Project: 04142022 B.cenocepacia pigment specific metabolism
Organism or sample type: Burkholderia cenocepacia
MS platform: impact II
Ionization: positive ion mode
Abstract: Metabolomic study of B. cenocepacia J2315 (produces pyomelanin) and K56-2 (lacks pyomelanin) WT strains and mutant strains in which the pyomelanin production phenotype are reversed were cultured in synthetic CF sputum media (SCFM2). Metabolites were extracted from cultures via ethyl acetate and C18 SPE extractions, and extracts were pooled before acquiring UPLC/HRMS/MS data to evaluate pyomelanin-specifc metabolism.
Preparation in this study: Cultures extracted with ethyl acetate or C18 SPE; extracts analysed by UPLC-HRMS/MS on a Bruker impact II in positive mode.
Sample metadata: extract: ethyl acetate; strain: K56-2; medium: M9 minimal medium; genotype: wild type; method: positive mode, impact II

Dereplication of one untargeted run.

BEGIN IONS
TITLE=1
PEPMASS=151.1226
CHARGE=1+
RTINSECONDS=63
151.1227 100 C9H15N2+ (precursor)
135.0914 30 C8H11N2+ (loss of CH4)
109.0755 26 C6H9N2+ (loss of C3H6)
136.0985 18 C8H12N2+•
108.0680 9 C6H8N2+•
110.0601 5
111.0912 3 C6H11N2+ (loss of C3H4)
END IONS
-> Ion C9H15N2+, likely [M+H]+ of C9H14N2; structure open.

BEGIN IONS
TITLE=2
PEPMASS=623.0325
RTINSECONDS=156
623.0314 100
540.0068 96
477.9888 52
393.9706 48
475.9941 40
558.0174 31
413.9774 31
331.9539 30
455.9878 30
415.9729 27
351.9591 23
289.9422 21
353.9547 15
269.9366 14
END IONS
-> Unknown.

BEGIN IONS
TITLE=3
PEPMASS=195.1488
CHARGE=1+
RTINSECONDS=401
195.1495 100 C11H19N2O+ (precursor)
163.1228 90 C10H15N2+ (loss of CH4O)
149.1070 69 C9H13N2+ (loss of C2H6O)
178.1463 36 C11H18N2+•
135.0910 17 C8H11N2+ (loss of C3H8O)
148.0994 14 C9H12N2+•
164.1262 11
150.1116 11
147.0905 6 C9H11N2+ (loss of C2H8O)
134.0837 6
121.0749 6 C7H9N2+ (loss of C4H10O)
177.1381 6 C11H17N2+ (loss of H2O)
179.1485 4
133.0756 4 C8H9N2+ (loss of C3H10O)
END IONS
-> Composition C11H19N2O+; not identified further. Likely class: Diazines.

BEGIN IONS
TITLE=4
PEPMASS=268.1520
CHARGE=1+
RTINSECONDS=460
268.1518 100 C12H23NNaO4+ (precursor)
86.0959 22 C5H12N+ (loss of C7H11NaO4)
145.1332 21
128.1072 14 C7H14NO+ (loss of C5H9NaO3)
266.1719 10
119.0478 4 C8H7O+ (loss of C4H16NNaO3)
END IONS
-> Ion C12H23NNaO4+, likely [M+Na]+ of C12H23NO4; structure open. Another ion of the same compound would help confirm this.

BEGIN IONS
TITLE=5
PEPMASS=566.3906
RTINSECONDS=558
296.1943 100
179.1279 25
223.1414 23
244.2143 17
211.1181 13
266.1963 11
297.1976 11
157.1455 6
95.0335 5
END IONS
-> No annotation.

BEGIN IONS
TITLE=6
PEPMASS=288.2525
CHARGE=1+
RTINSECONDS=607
106.0857 100 C4H12NO2+ (loss of C12H22O)
288.2531 51 C16H34NO3+ (precursor)
88.0751 36 C4H10NO+
157.1456 24
227.2004 17 C14H27O2+ (loss of C2H7NO)
258.2300 13
86.0594 12 C4H8NO+
102.0910 7 C5H12NO+ (loss of C11H22O2)
100.0750 7 C5H10NO+ (loss of C11H24O2)
241.2280 6
107.0886 6
70.0642 6 C4H8N+
73.0512 4
270.2429 4 C16H32NO2+ (loss of H2O)
END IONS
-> [M+H]+ of C16H33NO3: Lauryl diethanolamide, CCCCCCCCCCCC(=O)N(CCO)CCO, or an isomer much like it.
Possible structures for C16H33NO3 [M+H]+ (probability): 0.15 Lauryl diethanolamide, CCCCCCCCCCCC(=O)N(CCO)CCO; 0.85 not listed

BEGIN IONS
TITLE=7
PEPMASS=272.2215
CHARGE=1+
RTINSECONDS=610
212.2009 100 C13H26NO+ (loss of C2H4O2)
157.1458 33
127.1111 28 C8H15O+ (loss of C7H15NO2)
144.1379 22 C8H18NO+ (loss of C7H12O2)
244.2137 20
86.0956 18 C5H12N+ (loss of C10H18O3)
86.0593 15 C4H8NO+ (loss of C11H22O2)
227.2122 13
213.2036 12
88.0754 11 C4H10NO+ (loss of C11H20O2)
156.1370 11 C9H18NO+ (loss of C6H12O2)
230.2111 11 C13H28NO2+ (loss of C2H2O)
100.0750 10 C5H10NO+ (loss of C10H20O2)
73.0515 5
END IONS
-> Ion C15H30NO3+, likely [M+H]+ of C15H29NO3; structure open.

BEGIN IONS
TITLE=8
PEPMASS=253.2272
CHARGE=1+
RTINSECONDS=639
99.0911 100 C5H11N2+ (loss of C10H18O)
253.2271 52 C15H29N2O+ (precursor)
83.0723 36
82.0644 24 C5H8N+ (loss of C10H21NO)
100.0982 21
235.2158 18 C15H27N2+ (loss of H2O)
85.0758 16 C4H9N2+ (loss of C11H20O)
127.0857 10 C6H11N2O+ (loss of C9H18)
237.2328 8
72.0799 6 C4H10N+ (loss of C11H19NO)
84.0780 5
172.1698 5 C10H22NO+ (loss of C5H7N)
END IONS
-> Best ion formula, uncertain: C15H29N2O+.

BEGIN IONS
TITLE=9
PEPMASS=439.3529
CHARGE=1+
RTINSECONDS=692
336.2896 100 C21H38NO2+ (loss of C4H9NO2)
337.2930 22
439.3533 17 C25H47N2O4+ (precursor)
318.2791 14 C21H36NO+ (loss of C4H11NO3)
423.3320 6
338.3022 5 C21H40NO2+ (loss of C4H7NO2)
END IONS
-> Ion C25H47N2O4+; neutral C25H46N2O4, RDBE 4; structure open.

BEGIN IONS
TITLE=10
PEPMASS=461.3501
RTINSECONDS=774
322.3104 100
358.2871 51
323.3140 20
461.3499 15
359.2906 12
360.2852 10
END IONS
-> No annotation.

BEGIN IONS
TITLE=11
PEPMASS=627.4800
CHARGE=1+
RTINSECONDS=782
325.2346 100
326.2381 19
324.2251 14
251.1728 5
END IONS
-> Composition C34H68NaO8+; not identified further.

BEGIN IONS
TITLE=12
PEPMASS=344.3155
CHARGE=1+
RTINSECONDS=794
106.0857 100 C4H12NO2+
344.3155 59 C20H42NO3+ (precursor)
88.0751 39 C4H10NO+
283.2633 14 C18H35O2+ (loss of C2H7NO)
70.0643 8 C4H8N+
326.3058 5 C20H40NO2+ (loss of H2O)
107.0889 5
END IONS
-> Composition C20H42NO3+; not identified further. Likely class: Fatty Acyls.

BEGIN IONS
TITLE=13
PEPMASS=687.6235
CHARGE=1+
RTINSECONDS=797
344.3157 100 C20H42NO3+
106.0858 66 C4H12NO2+
345.3192 22
88.0751 18 C4H10NO+
283.2632 8 C18H35O2+
END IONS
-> Composition C40H83N2O6+; not identified further.

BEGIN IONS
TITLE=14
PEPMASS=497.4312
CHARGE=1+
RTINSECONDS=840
254.2482 100 C16H32NO+
284.2223 82 C16H30NO3+
497.4300 66 C29H57N2O4+ (precursor)
285.2266 16
255.2501 14
266.2120 11 C16H28NO2+
297.2531 9 C17H33N2O2+
285.2903 9 C17H37N2O+
315.2640 7 C17H35N2O3+ (loss of C12H22O)
479.4213 6 C29H55N2O3+ (loss of H2O)
267.2792 5 C17H35N2+
END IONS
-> Best ion formula, uncertain: C29H57N2O4+.
Possible structures for C29H56N2O4 [M+H]+ (probability): 0.16 6-(dodecanoylamino)-2-(undecanoylamino)hexanoic acid, CCCCCCCCCCCC(=O)NCCCCC(NC(=O)CCCCCCCCCC)C(=O)O; 0.10 4-(dodecanoylamino)-5-(dodecylamino)-5-oxopentanoic acid, CCCCCCCCCCCCNC(=O)C(CCC(=O)O)NC(=O)CCCCCCCCCCC; 0.06 CCCCCCCCCCCC(=O)NC(CC(C)C)C(=O)NCCCCCCCCCCC(=O)O; 0.05 2,5-bis(dodecanoylamino)pentanoic acid, CCCCCCCCCCCC(=O)NCCCC(NC(=O)CCCCCCCCCCC)C(=O)O; 0.03 CCCCCCCCCCCC(=O)NC(C(=O)NCCCCCCCCCCC(=O)OC)C(C)C; 0.60 not listed

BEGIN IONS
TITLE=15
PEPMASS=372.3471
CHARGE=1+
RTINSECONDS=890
106.0857 100 C4H12NO2+
372.3469 56 C22H46NO3+ (precursor)
88.0751 38 C4H10NO+
311.2948 11 C20H39O2+ (loss of C2H7NO)
70.0643 8 C4H8N+
107.0889 4
354.3364 4 C22H44NO2+ (loss of H2O)
END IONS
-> Composition C22H46NO3+; not identified further.

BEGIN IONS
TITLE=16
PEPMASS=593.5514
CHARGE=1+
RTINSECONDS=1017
297.2783 100 C19H37O2+
279.2682 63 C19H35O+
280.2723 18
298.2818 17
261.2585 17
83.0852 15 C6H11+
135.1158 14 C10H15+
95.0850 14 C7H11+
97.1010 13 C7H13+
85.1007 12 C6H13+
121.1000 10 C9H13+
81.0697 10 C6H9+
163.1471 9 C12H19+
125.0961 9 C8H13O+
END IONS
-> Composition C38H73O4+; not identified further.

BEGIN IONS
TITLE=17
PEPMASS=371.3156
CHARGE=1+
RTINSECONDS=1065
129.0543 100 C6H9O3+
101.0590 34 C5H9O2+
111.0436 29 C6H7O2+
147.0645 26 C6H11O4+
71.0844 7 C5H11+
83.0486 5 C5H7O+
END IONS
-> Level 2: Di(2-ethylhexyl) adipate | C22H42O4 | [M+H]+ | CCCCC(CC)COC(=O)CCCCC(=O)OCC(CC)CCCC

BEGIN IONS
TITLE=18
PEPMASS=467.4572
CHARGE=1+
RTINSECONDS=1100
254.2478 100 C16H32NO+
467.4566 33 C29H59N2O2+ (precursor)
255.2511 16
285.2903 15 C17H37N2O+ (loss of C12H22O)
267.2794 8 C17H35N2+
END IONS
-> Ion C29H59N2O2+, likely [M+H]+ of C29H58N2O2; structure open.
Possible structures for C29H58N2O2 [M+H]+ (probability): 0.21 CCCCCCCCCCCC(=O)N(C)CCCN(C)C(=O)CCCCCCCCCCC (in silico); 0.79 not listed

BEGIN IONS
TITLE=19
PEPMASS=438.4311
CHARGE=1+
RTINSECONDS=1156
438.4299 100 C28H56NO2+ (precursor)
378.4097 12 C26H52N+ (loss of C2H4O2)
95.0854 12 C7H11+
81.0699 6 C6H9+
109.1016 5 C8H13+
83.0850 5 C6H11+
396.4217 4
420.4212 4
379.4138 4
97.1014 3 C7H13+
366.4083 2 C25H52N+ (loss of C3H4O2)
END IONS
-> Composition C28H56NO2+; not identified further. Another ion of the same compound would help confirm this.

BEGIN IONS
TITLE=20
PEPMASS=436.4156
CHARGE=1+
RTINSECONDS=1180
394.4048 100 C26H52NO+ (loss of C2H2O)
86.0596 33 C4H8NO+
395.4069 26
436.4147 24 C28H54NO2+ (precursor)
366.4102 9 C25H52N+ (loss of C3H2O2)
376.3951 6
END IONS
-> Composition C28H54NO2+; not identified further. Another ion of the same compound would help confirm this.

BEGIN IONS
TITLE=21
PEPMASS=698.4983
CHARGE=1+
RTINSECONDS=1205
119.0853 100 C9H11+
681.4715 23 C42H65O7+ (loss of NH3)
120.0889 10
682.4752 9
END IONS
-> Best ion formula, uncertain: C42H68NO7+.

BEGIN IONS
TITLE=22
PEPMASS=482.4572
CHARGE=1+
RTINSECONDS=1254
422.4352 100 C28H56NO+ (loss of C2H4O2)
464.4455 36 C30H58NO2+ (loss of H2O)
423.4399 30
86.0594 26 C4H8NO+
465.4484 11
482.4575 11 C30H60NO3+ (precursor)
394.4412 8 C27H56N+ (loss of C3H4O3)
466.4611 5
424.4407 5
410.4382 5
END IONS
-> Ion C30H60NO3+, likely [M+H]+ of C30H59NO3; structure open.

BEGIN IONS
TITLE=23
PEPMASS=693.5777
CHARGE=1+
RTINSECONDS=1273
115.0863 100 C5H11N2O+
693.5770 48 C41H77N2O6+ (precursor)
116.0699 25 C5H10NO2+
70.0648 23 C4H8N+
133.0972 10 C5H13N2O2+
378.2987 9 C23H40NO3+
159.0757 7 C6H11N2O3+
395.3244 4 C23H43N2O3+
377.3170 4
END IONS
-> Ion C41H77N2O6+, likely [M+H]+ of C41H76N2O6; structure open.

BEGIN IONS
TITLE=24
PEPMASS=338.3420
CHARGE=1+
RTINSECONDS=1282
338.3418 100 C22H44NO+ (precursor)
321.3154 20 C22H41O+ (loss of NH3)
83.0849 16 C6H11+
97.1013 14 C7H13+
322.3174 9
303.3057 7
93.0697 7 C7H9+
97.0650 7 C6H9O+
114.0905 6 C6H12NO+
135.1174 6
69.0694 6 C5H9+
111.1160 6 C8H15+
109.1002 6 C8H13+
95.0847 5 C7H11+
END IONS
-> Ion C22H44NO+, likely [M+H]+ of C22H43NO; structure open.

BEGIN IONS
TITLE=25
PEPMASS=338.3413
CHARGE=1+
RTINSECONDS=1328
338.3416 100 C22H44NO+ (precursor)
321.3149 23 C22H41O+ (loss of NH3)
83.0851 12 C6H11+
97.1005 12 C7H13+
81.0697 8 C6H9+
95.0843 8 C7H11+
303.3029 7 C22H39+ (loss of H2O + NH3)
109.1013 7 C8H13+
93.0698 7 C7H9+
135.1166 6 C10H15+
111.1163 6 C8H15+
97.0643 6 C6H9O+
100.0747 6 C5H10NO+
END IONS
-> Ion C22H44NO+, likely [M+H]+ of C22H43NO; structure open.
